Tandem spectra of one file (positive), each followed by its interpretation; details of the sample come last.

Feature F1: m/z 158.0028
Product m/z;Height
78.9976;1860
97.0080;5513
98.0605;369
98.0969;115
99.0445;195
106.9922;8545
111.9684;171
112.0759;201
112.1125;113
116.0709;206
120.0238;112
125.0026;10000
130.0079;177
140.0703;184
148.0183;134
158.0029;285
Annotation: Unassigned. RT = 75 s

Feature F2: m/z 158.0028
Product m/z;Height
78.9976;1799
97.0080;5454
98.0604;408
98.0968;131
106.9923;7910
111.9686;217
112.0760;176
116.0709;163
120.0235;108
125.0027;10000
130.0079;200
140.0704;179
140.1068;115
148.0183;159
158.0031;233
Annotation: Unassigned. RT = 80 s

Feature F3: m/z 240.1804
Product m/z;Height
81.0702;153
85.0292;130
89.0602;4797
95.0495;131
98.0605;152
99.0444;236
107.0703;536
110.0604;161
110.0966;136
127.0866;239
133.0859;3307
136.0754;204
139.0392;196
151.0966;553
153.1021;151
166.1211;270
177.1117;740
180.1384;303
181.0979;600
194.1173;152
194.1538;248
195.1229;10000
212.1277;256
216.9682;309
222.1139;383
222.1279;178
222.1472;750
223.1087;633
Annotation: Likely formula C10H22O5 ([M+NH4]+, ion C10H26NO5+). Likely class: Organooxygen compounds. Confidence 0.91. RT = 81 s.
Candidates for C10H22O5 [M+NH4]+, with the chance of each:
  43% 3,6,9,12-Tetraoxatetradecan-1-ol, CCOCCOCCOCCOCCO
  57% not listed
Peak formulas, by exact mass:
  89.0602 C4H9O2+
  107.0703 C4H11O3+
  151.0966 C6H15O4+ (C4H11NO lost)
  177.1117 C8H17O4+ (C2H9NO lost)
  195.1229 C8H19O5+ (C2H7N lost)

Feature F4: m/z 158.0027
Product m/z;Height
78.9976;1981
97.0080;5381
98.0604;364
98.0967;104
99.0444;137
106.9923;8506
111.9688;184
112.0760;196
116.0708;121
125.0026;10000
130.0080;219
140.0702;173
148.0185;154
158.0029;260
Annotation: No confident match or formula. RT = 86 s

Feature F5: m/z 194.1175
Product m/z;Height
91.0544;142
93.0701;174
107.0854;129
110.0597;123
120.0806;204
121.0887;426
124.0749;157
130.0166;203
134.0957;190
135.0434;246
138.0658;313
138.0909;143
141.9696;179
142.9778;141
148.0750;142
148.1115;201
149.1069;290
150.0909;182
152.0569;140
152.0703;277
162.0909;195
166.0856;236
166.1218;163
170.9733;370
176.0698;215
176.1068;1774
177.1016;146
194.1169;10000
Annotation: Composition C11H16NO2+; not identified further. Confidence 0.98. RT = 90 s.
Peak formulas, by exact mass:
  91.0544 C7H7+
  93.0701 C7H9+
  107.0854 C8H11+ (C3H5NO2 lost)
  110.0597 C6H8NO+ (C5H8O lost)
  120.0806 C8H10N+ (C3H6O2 lost)
  121.0887 C8H11N+•
  135.0434 C8H7O2+ (C3H9N lost)
  138.0909 C8H12NO+ (C3H4O lost)
  148.1115 C10H14N+ (CH2O2 lost)
  150.0909 C9H12NO+ (C2H4O lost)
  152.0703 C8H10NO2+ (C3H6 lost)
  162.0909 C10H12NO+ (CH4O lost)
  176.1068 C11H14NO+ (H2O lost)
  194.1169 C11H16NO2+ precursor

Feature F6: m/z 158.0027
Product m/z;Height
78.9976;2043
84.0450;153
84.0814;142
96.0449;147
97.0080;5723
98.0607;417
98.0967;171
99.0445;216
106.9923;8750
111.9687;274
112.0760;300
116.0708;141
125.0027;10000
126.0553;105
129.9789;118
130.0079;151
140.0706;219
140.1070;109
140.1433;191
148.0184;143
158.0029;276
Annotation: Unknown. RT = 103 s

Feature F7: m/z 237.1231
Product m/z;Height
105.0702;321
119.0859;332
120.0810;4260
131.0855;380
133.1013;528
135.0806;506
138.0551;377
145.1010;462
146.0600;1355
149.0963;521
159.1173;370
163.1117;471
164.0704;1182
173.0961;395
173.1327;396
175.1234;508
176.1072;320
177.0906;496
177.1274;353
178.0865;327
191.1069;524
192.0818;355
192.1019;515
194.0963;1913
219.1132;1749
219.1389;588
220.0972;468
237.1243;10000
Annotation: Composition C12H17N2O3+; not identified further. Confidence 0.99. RT = 105 s.
Peak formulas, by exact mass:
  105.0702 C8H9+
  119.0859 C9H11+
  120.0810 C8H10N+
  131.0855 C10H11+
  133.1013 C10H13+
  135.0806 C9H11O+
  138.0551 C7H8NO2+ (C5H9NO lost)
  145.1010 C11H13+ (CH4N2O3 lost)
  146.0600 C9H8NO+ (C3H9NO2 lost)
  149.0963 C10H13O+ (C2H4N2O2 lost)
  163.1117 C11H15O+ (CH2N2O2 lost)
  164.0704 C9H10NO2+ (C3H7NO lost)
  175.1234 C11H15N2+ (CH2O3 lost)
  176.1072 C11H14NO+ (CH3NO2 lost)
  177.0906 C11H13O2+ (CH4N2O lost)
  178.0865 C10H12NO2+ (C2H5NO lost)
  192.1019 C11H14NO2+ (CH3NO lost)
  219.1132 C12H15N2O2+ (H2O lost)
  220.0972 C12H14NO3+ (NH3 lost)
  237.1243 C12H17N2O3+ precursor

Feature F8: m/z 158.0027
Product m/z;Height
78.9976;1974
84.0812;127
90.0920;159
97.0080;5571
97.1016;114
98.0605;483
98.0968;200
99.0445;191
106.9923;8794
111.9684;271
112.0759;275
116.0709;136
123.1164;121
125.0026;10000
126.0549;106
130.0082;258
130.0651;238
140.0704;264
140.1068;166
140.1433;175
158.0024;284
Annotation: Not annotated. RT = 108 s

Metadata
Source given for the study: environmental samples
Instrument: Q Exactive
Preparation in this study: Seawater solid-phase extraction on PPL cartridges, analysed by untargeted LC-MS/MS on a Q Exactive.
Extract: PPL solid-phase extraction
Material: coastal sea water DOM
Project: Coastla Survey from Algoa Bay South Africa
